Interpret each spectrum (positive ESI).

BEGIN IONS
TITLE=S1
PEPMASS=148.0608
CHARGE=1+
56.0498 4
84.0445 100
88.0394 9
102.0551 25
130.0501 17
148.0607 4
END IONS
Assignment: Level 2: glutamic acid | C5H9NO4 | [M+H]+ | NC(CCC(=O)O)C(=O)O. Class: Organic acids and derivatives > Carboxylic acids and derivatives. Eluted at 1.1 min.
Fragment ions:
  m/z 56.0498 C3H6N+ loss of C2H4O4
  m/z 84.0445 C4H6NO+ loss of CH2O2 + H2O
  m/z 102.0551 C4H8NO2+ loss of CH2O2
  m/z 130.0501 C5H8NO3+ loss of H2O
  m/z 148.0607 C5H10NO4+ (precursor)

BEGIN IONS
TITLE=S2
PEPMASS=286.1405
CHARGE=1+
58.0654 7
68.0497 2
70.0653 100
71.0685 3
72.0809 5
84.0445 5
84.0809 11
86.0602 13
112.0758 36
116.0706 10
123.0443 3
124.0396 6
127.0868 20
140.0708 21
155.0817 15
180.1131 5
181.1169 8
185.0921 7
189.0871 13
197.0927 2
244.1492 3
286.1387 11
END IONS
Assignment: Likely formula C12H19N3O5 ([M+H]+, ion C12H20N3O5+). Eluted at 1.1 min.
Fragment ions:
  m/z 58.0654 C3H8N+
  m/z 70.0653 C4H8N+
  m/z 72.0809 C4H10N+
  m/z 84.0445 C4H6NO+
  m/z 84.0809 C5H10N+
  m/z 86.0602 C4H8NO+
  m/z 112.0758 C6H10NO+ loss of C6H10N2O4
  m/z 116.0706 C5H10NO2+ loss of C7H10N2O3
  m/z 124.0396 C6H6NO2+ loss of C6H14N2O3
  m/z 127.0868 C6H11N2O+ loss of C6H9NO4
  m/z 140.0708 C7H10NO2+ loss of C5H10N2O3
  m/z 155.0817 C7H11N2O2+ loss of C5H9NO3
  m/z 180.1131 C9H14N3O+ loss of C3H6O4
  m/z 185.0921 C8H13N2O3+ loss of C4H7NO2
  m/z 189.0871 C7H13N2O4+ loss of C5H7NO
  m/z 286.1387 C12H20N3O5+ (precursor)

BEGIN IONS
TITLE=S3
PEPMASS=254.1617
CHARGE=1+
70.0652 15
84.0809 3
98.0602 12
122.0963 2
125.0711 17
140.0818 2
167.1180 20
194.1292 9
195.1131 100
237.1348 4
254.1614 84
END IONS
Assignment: Ion formula C11H20N5O2+; adduct and structure open. Class: Carboxylic acids and derivatives. Eluted at 1.1 min.
Fragment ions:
  m/z 70.0652 C4H8N+ loss of C7H12N4O2
  m/z 98.0602 C5H8NO+ loss of C6H12N4O
  m/z 125.0711 C6H9N2O+ loss of C5H11N3O
  m/z 167.1180 C9H15N2O+ loss of C2H5N3O
  m/z 194.1292 C10H16N3O+ loss of CH4N2O
  m/z 195.1131 C10H15N2O2+ loss of CH5N3
  m/z 254.1614 C11H20N5O2+ (precursor)

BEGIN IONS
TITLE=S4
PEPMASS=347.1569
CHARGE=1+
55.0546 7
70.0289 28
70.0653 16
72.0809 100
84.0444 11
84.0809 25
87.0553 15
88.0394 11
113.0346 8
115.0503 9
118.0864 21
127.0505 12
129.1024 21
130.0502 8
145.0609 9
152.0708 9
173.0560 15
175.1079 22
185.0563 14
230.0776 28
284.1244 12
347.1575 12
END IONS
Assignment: Likely formula C13H22N4O7 ([M+H]+, ion C13H23N4O7+). Eluted at 1.1 min.
Fragment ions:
  m/z 55.0546 C4H7+
  m/z 70.0289 C3H4NO+
  m/z 70.0653 C4H8N+
  m/z 72.0809 C4H10N+
  m/z 84.0444 C4H6NO+
  m/z 84.0809 C5H10N+
  m/z 87.0553 C3H7N2O+
  m/z 88.0394 C3H6NO2+
  m/z 113.0346 C4H5N2O2+
  m/z 115.0503 C4H7N2O2+
  m/z 118.0864 C5H12NO2+
  m/z 127.0505 C5H7N2O2+
  m/z 129.1024 C6H13N2O+
  m/z 130.0502 C5H8NO3+
  m/z 145.0609 C5H9N2O3+
  m/z 152.0708 C8H10NO2+ loss of C5H13N3O5
  m/z 173.0560 C6H9N2O4+ loss of C7H14N2O3
  m/z 175.1079 C7H15N2O3+ loss of C6H8N2O4
  m/z 185.0563 C7H9N2O4+ loss of C6H14N2O3
  m/z 230.0776 C8H12N3O5+ loss of C5H11NO2
  m/z 284.1244 C12H18N3O5+ loss of CH5NO2
  m/z 347.1575 C13H23N4O7+ (precursor)
Chance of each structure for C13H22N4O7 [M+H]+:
  Asp-Asn-Val, CC(C)C(NC(=O)C(CC(N)=O)NC(=O)C(N)CC(=O)O)C(=O)O: 6%
  Asn-Asp-Val, CC(C)C(NC(=O)C(CC(=O)O)NC(=O)C(N)CC(N)=O)C(=O)O: 6%
  none of these: 88%

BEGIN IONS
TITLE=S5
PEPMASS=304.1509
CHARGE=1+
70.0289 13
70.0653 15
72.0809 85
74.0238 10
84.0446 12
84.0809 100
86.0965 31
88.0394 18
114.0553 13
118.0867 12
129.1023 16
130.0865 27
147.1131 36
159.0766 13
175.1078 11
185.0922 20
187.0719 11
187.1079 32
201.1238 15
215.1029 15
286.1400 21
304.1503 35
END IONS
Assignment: Likely formula C12H21N3O6 ([M+H]+, ion C12H22N3O6+). Eluted at 1.2 min.
Fragment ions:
  m/z 70.0289 C3H4NO+
  m/z 70.0653 C4H8N+
  m/z 72.0809 C4H10N+
  m/z 74.0238 C2H4NO2+
  m/z 84.0446 C4H6NO+
  m/z 84.0809 C5H10N+
  m/z 86.0965 C5H12N+
  m/z 88.0394 C3H6NO2+
  m/z 114.0553 C5H8NO2+ loss of C7H14N2O4
  m/z 118.0867 C5H12NO2+ loss of C7H10N2O4
  m/z 129.1023 C6H13N2O+ loss of C6H9NO5
  m/z 130.0865 C6H12NO2+ loss of C6H10N2O4
  m/z 147.1131 C6H15N2O2+ loss of C6H7NO4
  m/z 159.0766 C6H11N2O3+ loss of C6H11NO3
  m/z 175.1078 C7H15N2O3+ loss of C5H7NO3
  m/z 185.0922 C8H13N2O3+ loss of C4H9NO3
  m/z 187.0719 C7H11N2O4+ loss of C5H11NO2
  m/z 187.1079 C8H15N2O3+ loss of C4H7NO3
  m/z 201.1238 C9H17N2O3+ loss of C3H5NO3
  m/z 215.1029 C9H15N2O4+ loss of C3H7NO2
  m/z 286.1400 C12H20N3O5+ loss of H2O
  m/z 304.1503 C12H22N3O6+ (precursor)

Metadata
Source: Mus musculus
Acquired on: Q Exactive
Material: feces
Method: Q Exactive
Strain: C57BL/6J
Study: Hyperglycemic Gut Antibiotic Resilience
